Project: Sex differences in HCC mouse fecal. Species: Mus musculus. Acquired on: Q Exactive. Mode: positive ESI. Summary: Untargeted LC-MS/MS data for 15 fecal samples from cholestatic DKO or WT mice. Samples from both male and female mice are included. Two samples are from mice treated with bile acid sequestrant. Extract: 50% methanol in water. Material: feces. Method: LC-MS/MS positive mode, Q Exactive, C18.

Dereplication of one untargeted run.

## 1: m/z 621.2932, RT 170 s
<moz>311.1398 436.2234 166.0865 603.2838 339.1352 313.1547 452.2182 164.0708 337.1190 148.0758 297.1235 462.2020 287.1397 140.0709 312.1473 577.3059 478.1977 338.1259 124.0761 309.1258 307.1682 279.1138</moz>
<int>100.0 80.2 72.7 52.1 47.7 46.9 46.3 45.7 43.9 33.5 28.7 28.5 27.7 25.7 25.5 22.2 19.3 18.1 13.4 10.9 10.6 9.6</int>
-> Likely formula C33H40N4O8 ([M+H]+, ion C33H41N4O8+). Likely class: Tetrapyrroles and derivatives.
Annotated peaks: 124.0761 C7H10NO+ | 140.0709 C7H10NO2+ | 148.0758 C9H10NO+ | 164.0708 C9H10NO2+ | 166.0865 C9H12NO2+ | 279.1138 C17H15N2O2+ | 287.1397 C16H19N2O3+ | 297.1235 C17H17N2O3+ | 307.1682 C19H21N3O+• | 309.1258 C21H15N3+• | 311.1398 C18H19N2O3+ | 312.1473 C18H20N2O3+• | 313.1547 C18H21N2O3+ | 337.1190 C19H17N2O4+ | 338.1259 C19H18N2O4+• | 339.1352 C19H19N2O4+ | 436.2234 C25H30N3O4+ | 452.2182 C25H30N3O5+ | 462.2020 C26H28N3O5+ | 478.1977 C26H28N3O6+ | 603.2838 C33H39N4O7+ (loss of H2O)

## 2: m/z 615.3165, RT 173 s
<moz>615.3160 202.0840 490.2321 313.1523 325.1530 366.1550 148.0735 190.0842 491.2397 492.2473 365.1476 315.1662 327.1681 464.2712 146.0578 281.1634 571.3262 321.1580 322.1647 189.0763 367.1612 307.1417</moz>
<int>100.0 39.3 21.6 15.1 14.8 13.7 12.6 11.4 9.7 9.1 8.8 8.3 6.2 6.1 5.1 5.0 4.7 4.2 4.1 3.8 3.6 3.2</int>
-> Likely formula C33H44N4O6 ([M+Na]+, ion C33H44N4NaO6+). Likely class: Tetrapyrroles and derivatives.
Annotated peaks: 146.0578 C7H9NNaO+ | 148.0735 C7H11NNaO+ | 189.0763 C8H13O5+ | 190.0842 C9H13NNaO2+ | 202.0840 C10H13NNaO2+ | 281.1634 C16H22N2NaO+ | 315.1662 C13H23N4O5+ | 321.1580 C18H22N2NaO2+ | 322.1647 C17H24NO5+ | 325.1530 C17H22N2NaO3+ | 365.1476 C19H22N2NaO4+ | 464.2712 C31H34N3O+ | 490.2321 C26H33N3NaO5+ | 492.2473 C26H35N3NaO5+ | 571.3262 C32H44N4NaO4+ (loss of CO2) | 615.3160 C33H44N4NaO6+ precursor
Possible structures for C33H44N4O6 [M+Na]+ (probability): Urobilinogen, CCC1=C(C)C(Cc2[nH]c(Cc3[nH]c(CC4NC(=O)C(C)=C4CC)c(C)c3CCC(=O)O)c(CCC(=O)O)c2C)NC1=O (47%) | CCC1=C(C)C(Cc2[nH]c(Cc3[nH]c(CC4NC(=O)C(CC)=C4C)c(C)c3CCC(=O)O)c(CCC(=O)O)c2C)NC1=O (7%) | something else (46%)

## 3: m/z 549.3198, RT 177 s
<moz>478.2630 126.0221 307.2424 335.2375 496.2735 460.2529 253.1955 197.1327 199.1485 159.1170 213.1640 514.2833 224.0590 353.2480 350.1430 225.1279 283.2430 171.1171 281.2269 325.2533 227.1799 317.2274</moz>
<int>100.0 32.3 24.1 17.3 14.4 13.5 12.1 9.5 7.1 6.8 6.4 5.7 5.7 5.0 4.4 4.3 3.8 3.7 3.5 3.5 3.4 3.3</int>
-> Likely formula C26H45NO8S ([M+NH4]+, ion C26H49N2O8S+). Likely class: Steroids and steroid derivatives.
Annotated peaks: 126.0221 C2H8NO3S+ | 159.1170 C12H15+ | 197.1327 C15H17+ | 199.1485 C15H19+ | 213.1640 C16H21+ | 224.0590 C7H14NO5S+ | 253.1955 C19H25+ | 460.2529 C26H38NO4S+ (loss of H11NO4) | 478.2630 C26H40NO5S+ (loss of H9NO3) | 496.2735 C26H42NO6S+ (loss of 2 H2O + NH3) | 514.2833 C26H44NO7S+ (loss of H2O + NH3)
Possible structures for C26H45NO8S [M+NH4]+ (probability): CC(CC(O)C(=O)NCCS(=O)(=O)O)C1CCC2C3C(O)CC4CC(O)CCC4(C)C3CC(O)C12C (11%) | CC(CC(O)C(=O)NCCS(=O)(=O)O)C1CC(O)C2C3C(O)CC4CC(O)CCC4(C)C3CCC12C (3%) | something else (86%)

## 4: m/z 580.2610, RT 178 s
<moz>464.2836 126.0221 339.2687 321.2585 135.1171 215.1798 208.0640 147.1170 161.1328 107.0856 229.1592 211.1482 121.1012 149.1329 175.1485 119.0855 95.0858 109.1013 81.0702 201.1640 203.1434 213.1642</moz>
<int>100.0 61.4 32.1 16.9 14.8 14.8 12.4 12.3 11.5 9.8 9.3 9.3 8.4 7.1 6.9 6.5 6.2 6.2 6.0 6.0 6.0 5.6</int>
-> [M+H]+ of C26H45NO9S2; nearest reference CC(CCC(=O)NCCS(=O)(=O)O)C1CCC2C3CCC4CC(OS(=O)(=O)O)CCC4(C)C3CC(O)C12C, or a close isomer. Ambiguous: CC(CCC(=O)NCCS(=O)(=O)O)C1CCC2C3C(O)CC4CC(OS(=O)(=O)O)CCC4(C)C3CCC12C fits too.
Annotated peaks: 107.0856 C8H11+ | 121.1012 C9H13+ | 126.0221 C2H8NO3S+ | 135.1171 C10H15+ | 147.1170 C11H15+ | 149.1329 C11H17+ | 161.1328 C12H17+ | 175.1485 C13H19+ | 201.1640 C15H21+ | 203.1434 C14H19O+ | 208.0640 C7H14NO4S+ | 211.1482 C16H19+ | 213.1642 C16H21+ | 215.1798 C16H23+ | 229.1592 C16H21O+ | 321.2585 C24H33+ | 339.2687 C24H35O+

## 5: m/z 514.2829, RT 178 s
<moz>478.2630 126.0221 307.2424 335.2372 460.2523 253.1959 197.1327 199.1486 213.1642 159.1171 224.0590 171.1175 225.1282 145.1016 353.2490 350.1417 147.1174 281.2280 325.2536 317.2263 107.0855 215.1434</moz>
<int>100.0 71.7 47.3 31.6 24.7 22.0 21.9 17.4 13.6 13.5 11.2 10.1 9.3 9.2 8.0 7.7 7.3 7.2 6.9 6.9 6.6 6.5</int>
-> Ion formula C26H44NO7S+; adduct and structure open. Likely class: Steroids and steroid derivatives.
Annotated peaks: 107.0855 C8H11+ | 126.0221 C2H8NO3S+ | 145.1016 C11H13+ | 147.1174 C11H15+ | 159.1171 C12H15+ | 171.1175 C13H15+ | 197.1327 C15H17+ | 199.1486 C15H19+ | 213.1642 C16H21+ | 215.1434 C15H19O+ | 224.0590 C7H14NO5S+ | 225.1282 C16H17O+ | 253.1959 C19H25+ | 307.2424 C23H31+ | 317.2263 C24H29+ | 325.2536 C23H33O+ | 335.2372 C24H31O+ | 353.2490 C24H33O2+ | 460.2523 C26H38NO4S+ (loss of 3 H2O) | 478.2630 C26H40NO5S+ (loss of 2 H2O)
